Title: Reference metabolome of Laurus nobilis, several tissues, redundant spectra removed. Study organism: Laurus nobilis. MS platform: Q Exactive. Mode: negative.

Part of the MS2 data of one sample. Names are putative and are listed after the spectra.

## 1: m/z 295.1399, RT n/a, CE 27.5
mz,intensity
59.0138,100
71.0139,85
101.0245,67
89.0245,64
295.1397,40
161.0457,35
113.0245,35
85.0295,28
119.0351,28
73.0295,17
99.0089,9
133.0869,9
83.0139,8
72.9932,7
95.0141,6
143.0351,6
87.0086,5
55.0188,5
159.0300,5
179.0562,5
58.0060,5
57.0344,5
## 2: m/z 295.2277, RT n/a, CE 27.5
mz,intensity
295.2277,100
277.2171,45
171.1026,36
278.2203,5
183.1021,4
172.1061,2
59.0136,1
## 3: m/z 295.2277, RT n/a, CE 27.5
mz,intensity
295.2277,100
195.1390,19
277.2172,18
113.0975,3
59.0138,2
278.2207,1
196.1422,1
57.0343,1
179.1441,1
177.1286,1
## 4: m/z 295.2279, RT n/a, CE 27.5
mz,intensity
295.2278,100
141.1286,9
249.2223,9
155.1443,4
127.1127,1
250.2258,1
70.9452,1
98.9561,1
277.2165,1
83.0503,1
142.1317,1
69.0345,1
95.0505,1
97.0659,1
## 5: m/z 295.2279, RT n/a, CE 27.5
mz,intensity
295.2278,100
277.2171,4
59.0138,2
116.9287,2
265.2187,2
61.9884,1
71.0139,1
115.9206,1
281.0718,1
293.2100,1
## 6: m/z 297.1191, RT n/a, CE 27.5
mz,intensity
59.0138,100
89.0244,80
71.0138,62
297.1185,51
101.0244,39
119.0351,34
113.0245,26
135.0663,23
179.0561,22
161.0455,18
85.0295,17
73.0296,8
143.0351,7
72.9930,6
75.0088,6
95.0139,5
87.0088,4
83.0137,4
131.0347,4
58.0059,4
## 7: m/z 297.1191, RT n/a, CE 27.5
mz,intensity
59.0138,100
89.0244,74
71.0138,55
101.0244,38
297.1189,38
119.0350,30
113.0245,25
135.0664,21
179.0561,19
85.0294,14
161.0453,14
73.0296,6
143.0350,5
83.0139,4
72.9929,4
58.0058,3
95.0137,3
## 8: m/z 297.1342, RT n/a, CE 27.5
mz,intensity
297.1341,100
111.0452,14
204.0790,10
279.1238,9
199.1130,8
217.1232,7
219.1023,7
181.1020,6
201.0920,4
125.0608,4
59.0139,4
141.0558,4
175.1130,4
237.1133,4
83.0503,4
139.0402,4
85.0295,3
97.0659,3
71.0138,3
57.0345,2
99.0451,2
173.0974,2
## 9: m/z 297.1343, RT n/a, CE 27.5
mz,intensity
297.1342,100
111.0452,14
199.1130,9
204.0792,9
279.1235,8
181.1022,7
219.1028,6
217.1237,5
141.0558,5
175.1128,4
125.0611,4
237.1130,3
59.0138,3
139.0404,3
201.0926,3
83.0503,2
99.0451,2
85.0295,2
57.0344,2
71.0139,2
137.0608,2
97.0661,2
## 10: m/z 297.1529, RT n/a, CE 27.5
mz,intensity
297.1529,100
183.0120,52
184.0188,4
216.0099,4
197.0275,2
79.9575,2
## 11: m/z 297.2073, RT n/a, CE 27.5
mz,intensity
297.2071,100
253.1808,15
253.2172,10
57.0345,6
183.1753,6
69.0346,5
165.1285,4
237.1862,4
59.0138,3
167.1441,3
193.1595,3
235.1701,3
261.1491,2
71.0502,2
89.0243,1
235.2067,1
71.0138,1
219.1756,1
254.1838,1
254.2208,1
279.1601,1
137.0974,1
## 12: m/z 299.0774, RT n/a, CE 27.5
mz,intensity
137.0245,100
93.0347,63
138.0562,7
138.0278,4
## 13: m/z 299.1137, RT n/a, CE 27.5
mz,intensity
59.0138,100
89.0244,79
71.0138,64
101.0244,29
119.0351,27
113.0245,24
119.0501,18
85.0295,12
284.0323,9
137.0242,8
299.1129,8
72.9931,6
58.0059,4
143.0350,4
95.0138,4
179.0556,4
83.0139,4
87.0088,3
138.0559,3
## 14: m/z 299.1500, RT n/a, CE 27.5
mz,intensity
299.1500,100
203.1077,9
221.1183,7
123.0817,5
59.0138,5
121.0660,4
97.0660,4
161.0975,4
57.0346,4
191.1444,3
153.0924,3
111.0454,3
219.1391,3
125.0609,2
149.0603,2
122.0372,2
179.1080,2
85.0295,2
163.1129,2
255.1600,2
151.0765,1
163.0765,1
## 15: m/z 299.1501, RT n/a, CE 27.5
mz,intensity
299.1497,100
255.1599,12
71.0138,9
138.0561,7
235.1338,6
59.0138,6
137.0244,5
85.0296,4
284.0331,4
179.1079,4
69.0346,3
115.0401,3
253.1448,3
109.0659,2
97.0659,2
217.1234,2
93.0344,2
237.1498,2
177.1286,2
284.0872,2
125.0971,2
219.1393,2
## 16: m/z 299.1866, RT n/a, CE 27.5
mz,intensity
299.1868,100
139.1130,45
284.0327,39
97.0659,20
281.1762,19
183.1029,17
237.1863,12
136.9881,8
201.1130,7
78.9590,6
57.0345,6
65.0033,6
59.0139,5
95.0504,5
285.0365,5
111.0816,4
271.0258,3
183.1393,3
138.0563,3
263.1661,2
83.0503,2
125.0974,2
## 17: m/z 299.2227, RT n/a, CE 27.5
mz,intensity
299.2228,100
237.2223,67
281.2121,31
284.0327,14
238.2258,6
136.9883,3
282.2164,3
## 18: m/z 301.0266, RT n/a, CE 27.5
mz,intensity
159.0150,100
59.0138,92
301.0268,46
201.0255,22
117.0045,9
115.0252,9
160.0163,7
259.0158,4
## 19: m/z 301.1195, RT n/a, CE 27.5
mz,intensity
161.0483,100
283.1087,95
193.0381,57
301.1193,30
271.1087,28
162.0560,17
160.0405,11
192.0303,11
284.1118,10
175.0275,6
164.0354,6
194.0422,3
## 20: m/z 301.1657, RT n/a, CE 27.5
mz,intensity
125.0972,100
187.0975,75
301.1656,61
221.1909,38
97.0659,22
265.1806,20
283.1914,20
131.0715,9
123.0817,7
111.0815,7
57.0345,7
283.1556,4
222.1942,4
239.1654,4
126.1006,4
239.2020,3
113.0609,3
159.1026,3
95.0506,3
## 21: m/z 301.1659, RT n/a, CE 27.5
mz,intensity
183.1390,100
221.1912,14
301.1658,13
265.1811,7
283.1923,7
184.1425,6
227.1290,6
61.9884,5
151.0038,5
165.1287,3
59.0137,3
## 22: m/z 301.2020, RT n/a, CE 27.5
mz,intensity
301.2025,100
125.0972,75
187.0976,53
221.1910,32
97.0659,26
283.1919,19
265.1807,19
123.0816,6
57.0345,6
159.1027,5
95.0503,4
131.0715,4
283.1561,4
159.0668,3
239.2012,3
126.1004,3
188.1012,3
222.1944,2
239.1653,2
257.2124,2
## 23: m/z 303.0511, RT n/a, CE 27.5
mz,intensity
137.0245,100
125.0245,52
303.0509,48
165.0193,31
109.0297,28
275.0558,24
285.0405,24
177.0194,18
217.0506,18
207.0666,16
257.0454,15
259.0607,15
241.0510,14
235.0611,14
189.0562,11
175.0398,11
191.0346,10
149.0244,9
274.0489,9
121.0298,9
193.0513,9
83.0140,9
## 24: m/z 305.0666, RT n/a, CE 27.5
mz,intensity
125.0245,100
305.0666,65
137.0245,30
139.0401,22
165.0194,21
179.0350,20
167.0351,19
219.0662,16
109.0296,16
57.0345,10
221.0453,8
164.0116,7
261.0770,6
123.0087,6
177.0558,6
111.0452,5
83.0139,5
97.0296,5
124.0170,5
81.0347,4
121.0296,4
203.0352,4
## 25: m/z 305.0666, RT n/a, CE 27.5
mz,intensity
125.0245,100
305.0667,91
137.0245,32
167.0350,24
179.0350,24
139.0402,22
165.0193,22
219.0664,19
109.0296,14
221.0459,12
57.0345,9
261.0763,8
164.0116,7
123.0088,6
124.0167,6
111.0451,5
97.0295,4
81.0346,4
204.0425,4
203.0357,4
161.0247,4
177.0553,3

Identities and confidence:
1 (295.1399): Ion formula C12H23O8-; adduct and structure open.
Peak formulas, by exact mass: 55.0188: C3H3O-; 57.0344: C3H5O-; 59.0138: C2H3O2-; 71.0139: C3H3O2-; 72.9932: C2HO3-; 73.0295: C3H5O2-; 83.0139: C4H3O2-; 85.0295: C4H5O2-; 87.0086: C3H3O3-; 89.0245: C3H5O3-; 95.0141: C5H3O2-; 99.0089: C4H3O3- (C8H20O5 lost); 101.0245: C4H5O3- (C8H18O5 lost); 113.0245: C5H5O3- (C7H18O5 lost); 119.0351: C4H7O4- (C8H16O4 lost); 133.0869: C6H13O3- (C6H10O5 lost); 143.0351: C6H7O4- (C6H16O4 lost); 159.0300: C6H7O5- (C6H16O3 lost); 161.0457: C6H9O5- (C6H14O3 lost); 179.0562: C6H11O6- (C6H12O2 lost); 295.1397: C12H23O8- precursor
2 (295.2277): C18H32O3, seen as [M-H]-: FA 18:2;O.
Peak formulas, by exact mass: 59.0136: C2H3O2-; 171.1026: C9H15O3- (C9H16 lost); 277.2171: C18H29O2- (H2O lost); 295.2277: C18H31O3- precursor
3 (295.2277): Ion formula C18H31O3-; adduct and structure open. Confidence 1.00.
Peak formulas, by exact mass: 57.0343: C3H5O-; 59.0138: C2H3O2-; 113.0975: C7H13O- (C11H18O2 lost); 179.1441: C12H19O- (C6H12O2 lost); 195.1390: C12H19O2- (C6H12O lost); 277.2172: C18H29O2- (H2O lost); 295.2277: C18H31O3- precursor
4 (295.2279): C18H32O3, seen as [M-H]-: FA 18:2;O. The places of the oxygens and of any double bond are not determined.
Peak formulas, by exact mass: 127.1127: C8H15O- (C10H16O2 lost); 141.1286: C9H17O- (C9H14O2 lost); 155.1443: C10H19O- (C8H12O2 lost); 249.2223: C17H29O- (CH2O2 lost); 295.2278: C18H31O3- precursor
5 (295.2279): Ion formula C18H31O3-; adduct and structure open. Confidence 1.00.
Peak formulas, by exact mass: 59.0138: C2H3O2-; 71.0139: C3H3O2-; 265.2187: C17H29O2- (CH2O lost); 277.2171: C18H29O2- (H2O lost); 295.2278: C18H31O3- precursor
6 (297.1191): Ion formula C11H21O9-; adduct and structure open.
Peak formulas, by exact mass: 59.0138: C2H3O2-; 71.0138: C3H3O2-; 72.9930: C2HO3-; 73.0296: C3H5O2-; 75.0088: C2H3O3-; 83.0137: C4H3O2-; 85.0295: C4H5O2-; 87.0088: C3H3O3-; 89.0244: C3H5O3-; 95.0139: C5H3O2-; 101.0244: C4H5O3- (C7H16O6 lost); 113.0245: C5H5O3- (C6H16O6 lost); 119.0351: C4H7O4- (C7H14O5 lost); 135.0663: C5H11O4- (C6H10O5 lost); 143.0351: C6H7O4- (C5H14O5 lost); 161.0455: C6H9O5- (C5H12O4 lost); 179.0561: C6H11O6- (C5H10O3 lost); 297.1185: C11H21O9- precursor
7 (297.1191): Ion formula C11H21O9-; adduct and structure open.
Peak formulas, by exact mass: 59.0138: C2H3O2-; 71.0138: C3H3O2-; 73.0296: C3H5O2-; 85.0294: C4H5O2-; 89.0244: C3H5O3-; 101.0244: C4H5O3- (C7H16O6 lost); 113.0245: C5H5O3- (C6H16O6 lost); 119.0350: C4H7O4- (C7H14O5 lost); 135.0664: C5H11O4- (C6H10O5 lost); 143.0350: C6H7O4- (C5H14O5 lost); 161.0453: C6H9O5- (C5H12O4 lost); 179.0561: C6H11O6- (C5H10O3 lost); 297.1189: C11H21O9- precursor
8 (297.1342): Ion formula C15H21O6-; adduct and structure open.
Peak formulas, by exact mass: 57.0345: C3H5O-; 59.0139: C2H3O2-; 71.0138: C3H3O2-; 83.0503: C5H7O-; 85.0295: C4H5O2-; 97.0659: C6H9O-; 99.0451: C5H7O2- (C10H14O4 lost); 111.0452: C6H7O2- (C9H14O4 lost); 125.0608: C7H9O2- (C8H12O4 lost); 139.0402: C7H7O3- (C8H14O3 lost); 141.0558: C7H9O3- (C8H12O3 lost); 173.0974: C12H13O- (C3H8O5 lost); 175.1130: C12H15O- (C3H6O5 lost); 181.1020: C14H13- (CH8O6 lost); 199.1130: C14H15O- (CH6O5 lost); 201.0920: C13H13O2- (C2H8O4 lost); 204.0790: C12H12O3-•; 217.1232: C14H17O2- (CH4O4 lost); 219.1023: C13H15O3- (C2H6O3 lost); 237.1133: C13H17O4- (C2H4O2 lost); 279.1238: C15H19O5- (H2O lost); 297.1341: C15H21O6- precursor
9 (297.1343): Ion formula C15H21O6-; adduct and structure open.
Peak formulas, by exact mass: 57.0344: C3H5O-; 59.0138: C2H3O2-; 71.0139: C3H3O2-; 83.0503: C5H7O-; 85.0295: C4H5O2-; 97.0661: C6H9O-; 99.0451: C5H7O2- (C10H14O4 lost); 111.0452: C6H7O2- (C9H14O4 lost); 125.0611: C7H9O2- (C8H12O4 lost); 137.0608: C8H9O2- (C7H12O4 lost); 139.0404: C7H7O3- (C8H14O3 lost); 141.0558: C7H9O3- (C8H12O3 lost); 175.1128: C12H15O- (C3H6O5 lost); 181.1022: C14H13- (CH8O6 lost); 199.1130: C14H15O- (CH6O5 lost); 201.0926: C13H13O2- (C2H8O4 lost); 204.0792: C12H12O3-•; 217.1237: C14H17O2- (CH4O4 lost); 219.1028: C13H15O3- (C2H6O3 lost); 237.1130: C13H17O4- (C2H4O2 lost); 279.1235: C15H19O5- (H2O lost); 297.1342: C15H21O6- precursor
10 (297.1529): C16H25O3S-; most likely C16H26O3S as [M-H]-. No structure assigned.
Peak formulas, by exact mass: 183.0120: C8H7O3S- (C8H18 lost); 197.0275: C9H9O3S- (C7H16 lost); 297.1529: C16H25O3S- precursor
Candidates for C16H26O3S [M-H]-, with the chance of each: 4-decan-3-ylbenzenesulfonic acid, CCCCCCCC(CC)c1ccc(S(=O)(=O)O)cc1: 19%; 4-decan-2-ylbenzenesulfonic acid, CCCCCCCCC(C)c1ccc(S(=O)(=O)O)cc1: 7%; 4-decylbenzenesulfonic acid, CCCCCCCCCCc1ccc(S(=O)(=O)O)cc1: 5%; 4-decan-5-ylbenzenesulfonic acid, CCCCCC(CCCC)c1ccc(S(=O)(=O)O)cc1: 4%; C10-LAS, CCCCCCC(CCC)c1ccc(S(=O)(=O)O)cc1: 4%; something else: 61%
11 (297.2073): Ion formula C17H29O4-; adduct and structure open. Confidence 0.99.
Peak formulas, by exact mass: 57.0345: C3H5O-; 59.0138: C2H3O2-; 69.0346: C4H5O-; 71.0138: C3H3O2-; 71.0502: C4H7O-; 89.0243: C3H5O3-; 137.0974: C9H13O- (C8H16O3 lost); 165.1285: C11H17O- (C6H12O3 lost); 167.1441: C11H19O- (C6H10O3 lost); 183.1753: C12H23O- (C5H6O3 lost); 193.1595: C13H21O- (C4H8O3 lost); 219.1756: C15H23O- (C2H6O3 lost); 235.1701: C15H23O2- (C2H6O2 lost); 235.2067: C16H27O- (CH2O3 lost); 237.1862: C15H25O2- (C2H4O2 lost); 253.1808: C15H25O3- (C2H4O lost); 253.2172: C16H29O2- (CO2 lost); 297.2071: C17H29O4- precursor
12 (299.0774): C13H15O8-; most likely C13H16O8 as [M-H]-. No structure assigned. Confidence 1.00.
Peak formulas, by exact mass: 93.0347: C6H5O-; 137.0245: C7H5O3- (C6H10O5 lost)
Candidates for C13H16O8 [M-H]-, with the chance of each: Benzoic acid + 1O, O-Hex, O=C(O)c1ccc(OC2OC(CO)C(O)C(O)C2O)cc1: 15%; something else: 85%
13 (299.1137): Putatively Salidroside (C14H20O7, [M-H]-): OCC1OC(OCCc2ccc(O)cc2)C(O)C(O)C1O Regioisomers cannot be ruled out by MS2.
Peak formulas, by exact mass: 59.0138: C2H3O2-; 71.0138: C3H3O2-; 72.9931: C2HO3-; 83.0139: C4H3O2-; 85.0295: C4H5O2-; 87.0088: C3H3O3-; 89.0244: C3H5O3-; 95.0138: C5H3O2-; 101.0244: C4H5O3- (C10H14O4 lost); 113.0245: C5H5O3- (C9H14O4 lost); 119.0351: C4H7O4- (C10H12O3 lost); 119.0501: C8H7O- (C6H12O6 lost); 299.1129: C14H19O7- precursor
14 (299.1500): Ion formula C15H23O6-; adduct and structure open.
Peak formulas, by exact mass: 57.0346: C3H5O-; 59.0138: C2H3O2-; 85.0295: C4H5O2-; 97.0660: C6H9O-; 111.0454: C6H7O2- (C9H16O4 lost); 121.0660: C8H9O- (C7H14O5 lost); 122.0372: C7H6O2-•; 123.0817: C8H11O- (C7H12O5 lost); 125.0609: C7H9O2- (C8H14O4 lost); 149.0603: C9H9O2- (C6H14O4 lost); 151.0765: C9H11O2- (C6H12O4 lost); 153.0924: C9H13O2- (C6H10O4 lost); 161.0975: C11H13O- (C4H10O5 lost); 163.0765: C10H11O2- (C5H12O4 lost); 163.1129: C11H15O- (C4H8O5 lost); 179.1080: C11H15O2- (C4H8O4 lost); 191.1444: C13H19O- (C2H4O5 lost); 203.1077: C13H15O2- (C2H8O4 lost); 219.1391: C14H19O2- (CH4O4 lost); 221.1183: C13H17O3- (C2H6O3 lost); 255.1600: C14H23O4- (CO2 lost); 299.1500: C15H23O6- precursor
15 (299.1501): Ion formula C15H23O6-; adduct and structure open.
Peak formulas, by exact mass: 59.0138: C2H3O2-; 69.0346: C4H5O-; 71.0138: C3H3O2-; 85.0296: C4H5O2-; 93.0344: C6H5O-; 97.0659: C6H9O-; 109.0659: C7H9O- (C8H14O5 lost); 115.0401: C5H7O3- (C10H16O3 lost); 125.0971: C8H13O- (C7H10O5 lost); 137.0244: C7H5O3- (C8H18O3 lost); 177.1286: C12H17O- (C3H6O5 lost); 179.1079: C11H15O2- (C4H8O4 lost); 217.1234: C14H17O2- (CH6O4 lost); 219.1393: C14H19O2- (CH4O4 lost); 235.1338: C14H19O3- (CH2O2 + H2O lost); 237.1498: C14H21O3- (CH2O3 lost); 253.1448: C14H21O4- (CH2O2 lost); 255.1599: C14H23O4- (CO2 lost); 299.1497: C15H23O6- precursor
16 (299.1866): C16H27O5-; most likely C16H28O5 as [M-H]-. No structure assigned.
Peak formulas, by exact mass: 57.0345: C3H5O-; 59.0139: C2H3O2-; 65.0033: C4HO-; 83.0503: C5H7O-; 95.0504: C6H7O-; 97.0659: C6H9O-; 111.0816: C7H11O- (C9H16O4 lost); 125.0974: C8H13O- (C8H14O4 lost); 139.1130: C9H15O- (C7H12O4 lost); 183.1029: C10H15O3- (C6H12O2 lost); 183.1393: C11H19O2- (C5H8O3 lost); 201.1130: C10H17O4- (C6H10O lost); 237.1863: C15H25O2- (CH2O3 lost); 263.1661: C16H23O3- (2 H2O lost); 281.1762: C16H25O4- (H2O lost); 299.1868: C16H27O5- precursor
17 (299.2227): C17H31O4-; most likely C17H32O4 as [M-H]-. No structure assigned. Confidence 0.97.
Peak formulas, by exact mass: 237.2223: C16H29O- (CH2O3 lost); 281.2121: C17H29O3- (H2O lost); 299.2228: C17H31O4- precursor
Candidates for C17H32O4 [M-H]-, with the chance of each: Heptadecanedioic acid, O=C(O)CCCCCCCCCCCCCCCC(=O)O: 48%; something else: 52%
18 (301.0266): No confident match or formula.
19 (301.1195): Ion formula probably C16H17N2O4-.
Peak formulas, by exact mass: 160.0405: C9H6NO2- (C7H11NO2 lost); 161.0483: C9H7NO2-•; 162.0560: C9H8NO2- (C7H9NO2 lost); 164.0354: C8H6NO3- (C8H11NO lost); 192.0303: C9H6NO4- (C7H11N lost); 193.0381: C9H7NO4-•; 271.1087: C15H15N2O3- (CH2O lost); 283.1087: C16H15N2O3- (H2O lost); 301.1193: C16H17N2O4- precursor
Candidates for C16H18N2O4 [M-H]-, with the chance of each: Cc1ncc(CO)c(C2NCCc3cc(O)c(O)cc32)c1O: 16%; something else: 84%
20 (301.1657): C15H25O6-; most likely C15H26O6 as [M-H]-. No structure assigned.
Peak formulas, by exact mass: 57.0345: C3H5O-; 97.0659: C6H9O-; 111.0815: C7H11O- (C8H14O5 lost); 123.0817: C8H11O- (C7H14O5 lost); 125.0972: C8H13O- (C7H12O5 lost); 131.0715: C6H11O3- (C9H14O3 lost); 187.0975: C9H15O4- (C6H10O2 lost); 283.1556: C15H23O5- (H2O lost); 301.1656: C15H25O6- precursor
Candidates for C15H26O6 [M-H]-, with the chance of each: O=C(O)CCCCCCCC(=O)OCCCCCC(=O)O (in silico): 12%; something else: 88%
21 (301.1659): C15H25O6-; most likely C15H26O6 as [M-H]-. No structure assigned.
Peak formulas, by exact mass: 183.1390: C11H19O2- (C4H6O4 lost); 227.1290: C12H19O4- (C3H6O2 lost); 301.1658: C15H25O6- precursor
22 (301.2020): C16H29O5-; most likely C16H30O5 as [M-H]-. No structure assigned.
Peak formulas, by exact mass: 57.0345: C3H5O-; 95.0503: C6H7O-; 97.0659: C6H9O-; 123.0816: C8H11O- (C8H18O4 lost); 125.0972: C8H13O- (C8H16O4 lost); 131.0715: C6H11O3- (C10H18O2 lost); 159.0668: C7H11O4- (C9H18O lost); 159.1027: C8H15O3- (C8H14O2 lost); 187.0976: C9H15O4- (C7H14O lost); 221.1910: C15H25O- (CH4O4 lost); 265.1807: C16H25O3- (2 H2O lost); 283.1919: C16H27O4- (H2O lost); 301.2025: C16H29O5- precursor
23 (303.0511): Ion formula C15H11O7-; adduct and structure open.
Peak formulas, by exact mass: 83.0140: C4H3O2-; 109.0297: C6H5O2- (C9H6O5 lost); 121.0298: C7H5O2- (C8H6O5 lost); 125.0245: C6H5O3- (C9H6O4 lost); 137.0245: C7H5O3- (C8H6O4 lost); 149.0244: C8H5O3- (C7H6O4 lost); 165.0193: C8H5O4- (C7H6O3 lost); 175.0398: C10H7O3- (C5H4O4 lost); 177.0194: C9H5O4- (C6H6O3 lost); 189.0562: C11H9O3- (C4H2O4 lost); 191.0346: C10H7O4- (C5H4O3 lost); 217.0506: C12H9O4- (C3H2O3 lost); 241.0510: C14H9O4- (CH2O3 lost); 257.0454: C14H9O5- (CH2O2 lost); 275.0558: C14H11O6- (CO lost); 285.0405: C15H9O6- (H2O lost); 303.0509: C15H11O7- precursor
24 (305.0666): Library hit: Epigallocatechin; C15H14O7; [M-H]-; Oc1cc(O)c2c(c1)OC(c1cc(O)c(O)c(O)c1)C(O)C2.
Peak formulas, by exact mass: 57.0345: C3H5O-; 81.0347: C5H5O-; 83.0139: C4H3O2-; 97.0296: C5H5O2-; 109.0296: C6H5O2- (C9H8O5 lost); 111.0452: C6H7O2- (C9H6O5 lost); 121.0296: C7H5O2- (C8H8O5 lost); 125.0245: C6H5O3- (*c1cc(O)c(O)c(O)c1); 137.0245: C7H5O3- (C8H8O4 lost); 139.0401: C7H7O3- (C8H6O4 lost); 165.0194: C8H5O4- (C7H8O3 lost); 167.0351: C8H7O4- (C7H6O3 lost); 177.0558: C10H9O3- (C5H4O4 lost); 179.0350: C9H7O4- (*C1Oc2cc(O)cc(O)c2CC1O); 203.0352: C11H7O4- (C4H6O3 lost); 219.0662: C12H11O4- (C3H2O3 lost); 221.0453: C11H9O5- (C4H4O2 lost); 261.0770: C14H13O5- (CO2 lost); 305.0666: C15H13O7- precursor
25 (305.0666): Neutral formula C15H14O7 ([M-H]-); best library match Epigallocatechin, SMILES Oc1cc(O)c2c(c1)OC(c1cc(O)c(O)c(O)c1)C(O)C2.
Peak formulas, by exact mass: 57.0345: C3H5O-; 81.0346: C5H5O-; 97.0295: C5H5O2-; 109.0296: C6H5O2- (C9H8O5 lost); 111.0451: C6H7O2- (C9H6O5 lost); 125.0245: C6H5O3- (*c1cc(O)c(O)c(O)c1); 137.0245: C7H5O3- (C8H8O4 lost); 139.0402: C7H7O3- (C8H6O4 lost); 161.0247: C9H5O3- (C6H8O4 lost); 165.0193: C8H5O4- (C7H8O3 lost); 167.0350: C8H7O4- (C7H6O3 lost); 177.0553: C10H9O3- (C5H4O4 lost); 179.0350: C9H7O4- (*C1Oc2cc(O)cc(O)c2CC1O); 203.0357: C11H7O4- (C4H6O3 lost); 219.0664: C12H11O4- (C3H2O3 lost); 221.0459: C11H9O5- (C4H4O2 lost); 305.0667: C15H13O7- precursor
